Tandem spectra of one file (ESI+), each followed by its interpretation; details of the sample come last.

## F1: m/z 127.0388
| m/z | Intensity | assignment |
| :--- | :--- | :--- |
| 53.0387 | 58 | C4H5+ |
| 55.0180 | 71 | C3H3O+ |
| 55.0544 | 31 |  |
| 56.9649 | 24 |  |
| 67.0541 | 35 |  |
| 67.9349 | 23 |  |
| 69.0335 | 1000 | C4H5O+ |
| 71.0490 | 32 |  |
| 79.0539 | 24 |  |
| 81.0334 | 376 | C5H5O+ |
| 81.0697 | 181 |  |
| 82.0135 | 22 |  |
| 83.0489 | 24 |  |
| 83.0853 | 69 |  |
| 85.0284 | 32 |  |
| 97.0284 | 108 | C5H5O2+ |
| 99.0441 | 111 | C5H7O2+ |
| 108.0442 | 22 |  |
| 109.0283 | 383 | C6H5O2+ |
| 109.0647 | 67 |  |
| 109.1010 | 209 |  |
| 127.0389 | 241 | C6H7O3+ (precursor) |
Which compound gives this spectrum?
Ion formula C6H7O3+; adduct and structure open. (p = 0.99). tR 94 s.

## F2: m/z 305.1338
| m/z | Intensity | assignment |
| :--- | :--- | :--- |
| 69.0332 | 37 |  |
| 69.0696 | 150 |  |
| 85.0282 | 52 |  |
| 86.0597 | 33 | C4H8NO+ |
| 97.0280 | 38 |  |
| 111.1166 | 182 |  |
| 112.0507 | 36 |  |
| 114.0547 | 245 | C5H8NO2+ |
| 142.0863 | 176 | C7H12NO2+ |
| 146.0807 | 105 | C6H12NO3+ |
| 158.0810 | 46 | C7H12NO3+ |
| 169.0973 | 42 | C8H13N2O2+ |
| 185.0918 | 116 | C8H13N2O3+ |
| 186.0759 | 1000 | C8H12NO4+ |
| 191.0811 | 104 |  |
| 209.0921 | 120 |  |
| 227.1023 | 198 |  |
| 233.0914 | 42 |  |
| 241.1169 | 58 | C11H17N2O4+ |
| 269.1133 | 59 |  |
| 287.1241 | 227 | C12H19N2O6+ |
| 305.1333 | 129 | C12H21N2O7+ (precursor) |
What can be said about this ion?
[M+H]+ of C12H20N2O7. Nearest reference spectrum Deoxymugineic acid (DMA), O=C(O)C(O)CCNC(CCN1CCC1C(=O)O)C(=O)O; the fit is partial, so an isomer is as likely. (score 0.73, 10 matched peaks). tR 88 s.

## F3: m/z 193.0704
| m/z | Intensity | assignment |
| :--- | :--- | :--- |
| 59.0492 | 290 | C3H7O+ |
| 69.0335 | 1000 | C4H5O+ |
| 73.0281 | 87 | C3H5O2+ |
| 83.0488 | 288 | C5H7O+ |
| 85.0283 | 373 | C4H5O2+ |
| 87.0441 | 432 | C4H7O2+ |
| 95.0489 | 237 | C6H7O+ |
| 97.0283 | 635 | C5H5O2+ |
| 99.0439 | 170 | C5H7O2+ |
| 101.0233 | 85 | C4H5O3+ |
| 101.0592 | 80 | C5H9O2+ |
| 107.9599 | 175 |  |
| 111.0077 | 226 | C5H3O3+ |
| 111.0439 | 841 | C6H7O2+ |
| 115.0388 | 196 | C5H7O3+ |
| 117.9348 | 81 |  |
| 127.0386 | 103 | C6H7O3+ |
| 129.0181 | 345 | C5H5O4+ |
| 129.0546 | 285 | C6H9O3+ |
| 135.0439 | 273 |  |
| 139.0023 | 236 |  |
| 139.0386 | 278 | C7H7O3+ |
Identity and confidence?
Likely formula C7H12O6 ([M+H]+, ion C7H13O6+). (p = 0.91). tR 93 s.
Structure candidates for C7H12O6 [M+H]+, most likely first: 3,4-dihydroxy-6-(hydroxymethyl)-5-methoxyoxan-2-one, COC1C(CO)OC(=O)C(O)C1O (5%) | COCC(O)C1OC(=O)C(O)C1O (in silico) (5%) | none of these (90%)

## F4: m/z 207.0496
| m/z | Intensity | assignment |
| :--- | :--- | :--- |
| 59.0491 | 47 | C3H7O+ |
| 69.0335 | 178 | C4H5O+ |
| 71.0126 | 108 | C3H3O2+ |
| 73.0282 | 30 |  |
| 73.0647 | 429 | C4H9O+ |
| 83.0489 | 26 |  |
| 85.0283 | 54 | C4H5O2+ |
| 97.0283 | 420 | C5H5O2+ |
| 98.0313 | 32 |  |
| 99.0435 | 34 |  |
| 100.0471 | 25 |  |
| 109.0282 | 33 |  |
| 110.0315 | 35 |  |
| 115.0387 | 39 |  |
| 125.0232 | 1000 | C6H5O3+ |
| 143.0339 | 41 | C6H7O4+ |
| 150.0272 | 30 |  |
| 152.0418 | 24 |  |
| 189.1637 | 27 |  |
Best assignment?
Likely formula C7H10O7 ([M+H]+, ion C7H11O7+). (p = 0.97). tR 89 s.

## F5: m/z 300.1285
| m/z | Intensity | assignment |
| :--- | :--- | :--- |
| 57.0337 | 666 | C3H5O+ |
| 69.0333 | 106 | C4H5O+ |
| 71.0490 | 119 | C4H7O+ |
| 75.0440 | 278 | C3H7O2+ |
| 85.0284 | 320 | C4H5O2+ |
| 87.0440 | 122 | C4H7O2+ |
| 93.0547 | 213 | C3H9O3+ |
| 97.0283 | 384 | C5H5O2+ |
| 99.0075 | 55 | C4H3O3+ |
| 99.0440 | 135 | C5H7O2+ |
| 103.0388 | 1000 | C4H7O3+ |
| 104.0703 | 58 |  |
| 113.0227 | 39 |  |
| 119.0491 | 34 |  |
| 127.0389 | 55 | C6H7O3+ |
| 131.0339 | 63 | C5H7O4+ |
| 137.0596 | 293 | C8H9O2+ |
| 141.0180 | 132 | C6H5O4+ |
| 145.0499 | 36 |  |
| 147.0438 | 195 | C9H7O2+ |
| 169.0496 | 36 |  |
| 179.0702 | 144 |  |
Identity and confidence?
Likely formula C10H18O9 ([M+NH4]+, ion C10H22NO9+). (p = 0.94). tR 95 s.

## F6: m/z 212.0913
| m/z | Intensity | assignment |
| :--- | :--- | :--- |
| 64.9028 | 22 |  |
| 69.0334 | 69 | C4H5O+ |
| 69.0699 | 29 |  |
| 71.0125 | 30 |  |
| 75.0028 | 32 |  |
| 81.0332 | 51 | C5H5O+ |
| 85.0281 | 119 | C4H5O2+ |
| 87.0440 | 333 | C4H7O2+ |
| 89.0594 | 28 |  |
| 104.0879 | 26 |  |
| 105.0332 | 64 | C7H5O+ |
| 109.0288 | 30 |  |
| 126.0546 | 529 | C6H8NO2+ |
| 134.0598 | 347 | C8H8NO+ |
| 149.0596 | 196 | C9H9O2+ |
| 152.0704 | 1000 | C8H10NO2+ |
| 153.0550 | 37 |  |
| 153.0740 | 40 |  |
| 162.0546 | 273 | C9H8NO2+ |
| 167.0705 | 62 | C9H11O3+ |
| 194.0806 | 344 | C10H12NO3+ |
| 212.0913 | 469 | C10H14NO4+ (precursor) |
Annotation?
Likely formula C10H13NO4 ([M+H]+, ion C10H14NO4+). (p = 0.91). tR 95 s.

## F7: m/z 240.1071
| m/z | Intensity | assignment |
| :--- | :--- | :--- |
| 59.0492 | 96 | C3H7O+ |
| 61.0284 | 44 | C2H5O2+ |
| 69.0335 | 337 | C4H5O+ |
| 71.0490 | 31 |  |
| 73.0281 | 45 | C3H5O2+ |
| 81.0333 | 433 | C5H5O+ |
| 85.0283 | 468 | C4H5O2+ |
| 87.0441 | 30 |  |
| 91.0536 | 34 |  |
| 97.0283 | 623 | C5H5O2+ |
| 99.0440 | 422 | C5H7O2+ |
| 105.0334 | 260 | C7H5O+ |
| 109.0283 | 1000 | C6H5O2+ |
| 127.0388 | 878 | C6H7O3+ |
| 128.0426 | 39 |  |
| 145.0492 | 220 | C6H9O4+ |
| 163.0753 | 168 |  |
| 187.0599 | 603 | C8H11O5+ |
| 188.0641 | 36 |  |
| 194.0807 | 43 |  |
| 205.0709 | 155 | C8H13O6+ |
| 234.7757 | 31 |  |
Identity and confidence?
Likely formula C8H14O7 ([M+NH4]+, ion C8H18NO7+). (p = 0.99). tR 95 s.

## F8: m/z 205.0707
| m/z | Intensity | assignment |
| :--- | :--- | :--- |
| 57.0698 | 37 |  |
| 61.0285 | 54 | C2H5O2+ |
| 69.0335 | 335 | C4H5O+ |
| 71.0490 | 73 | C4H7O+ |
| 81.0334 | 371 | C5H5O+ |
| 85.0283 | 529 | C4H5O2+ |
| 97.0283 | 1000 | C5H5O2+ |
| 99.0440 | 282 | C5H7O2+ |
| 105.9347 | 87 |  |
| 109.0283 | 642 | C6H5O2+ |
| 114.0551 | 37 |  |
| 127.0388 | 284 | C6H7O3+ |
| 128.9505 | 85 |  |
| 142.0502 | 65 |  |
| 142.0860 | 103 |  |
| 145.9297 | 164 |  |
| 146.0447 | 67 |  |
| 146.0809 | 163 |  |
| 149.0231 | 583 |  |
| 158.0804 | 122 |  |
| 159.0762 | 95 |  |
| 163.9393 | 125 |  |
Which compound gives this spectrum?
Ion formula C8H13O6+; adduct and structure open. (p = 1.00) Possibly an in-source product of F7. tR 97 s.

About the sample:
Organisms in the study include: Bacteria, Fungi
MS platform: Q Exactive Plus
Preparation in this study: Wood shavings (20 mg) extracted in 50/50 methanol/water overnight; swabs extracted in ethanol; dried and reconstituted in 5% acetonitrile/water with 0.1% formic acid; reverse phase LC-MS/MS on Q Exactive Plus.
Material: wood shavings extract
Method: reverse phase LC-MS/MS, Q Exactive Plus
Extract: 50% methanol soak
Title: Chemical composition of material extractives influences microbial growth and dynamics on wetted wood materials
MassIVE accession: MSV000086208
